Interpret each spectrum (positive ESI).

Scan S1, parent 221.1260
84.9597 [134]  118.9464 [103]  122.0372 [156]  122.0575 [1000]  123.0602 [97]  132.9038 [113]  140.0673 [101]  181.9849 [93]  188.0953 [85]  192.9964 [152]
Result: The ion is C10H18N2NaO2+. This ion alone may not settle the call. Estimated probability 0.97. Elutes at 67 s.
Peak assignments: m/z 122.0575 C5H9NNaO+ (loss of C5H9NO); m/z 140.0673 C5H11NNaO2+ (loss of C5H7N)

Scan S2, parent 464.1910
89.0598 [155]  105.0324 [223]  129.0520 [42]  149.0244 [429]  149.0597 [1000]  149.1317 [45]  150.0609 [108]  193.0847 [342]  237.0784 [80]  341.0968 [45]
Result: The ion is C23H30NO9+. Likely class: Benzene and substituted derivatives. Estimated probability 1.00. Elutes at 234 s.
Peak assignments: m/z 89.0598 C4H9O2+; m/z 105.0324 C7H5O+; m/z 149.0597 C9H9O2+; m/z 149.1317 C11H17+; m/z 193.0847 C11H13O3+

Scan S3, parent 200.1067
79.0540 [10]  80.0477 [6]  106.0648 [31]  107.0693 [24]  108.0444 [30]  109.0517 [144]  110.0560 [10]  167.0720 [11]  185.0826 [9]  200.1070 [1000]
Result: Likely formula C13H13NO ([M+H]+, ion C13H14NO+). Likely class: Benzene and substituted derivatives. Estimated probability 0.99. Elutes at 235 s.
Peak assignments: m/z 79.0540 C6H7+ (loss of C7H7NO); m/z 106.0648 C7H8N+ (loss of C6H6O); m/z 108.0444 C6H6NO+ (loss of C7H8); m/z 109.0517 C6H7NO+•; m/z 200.1070 precursor

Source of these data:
Source: Homo sapiens
Instrument: maXis
Material: stool
Extract: 90% EtOH
Treatment: antibiotic use within <1 month
Clinical group: vaginal birth
Title: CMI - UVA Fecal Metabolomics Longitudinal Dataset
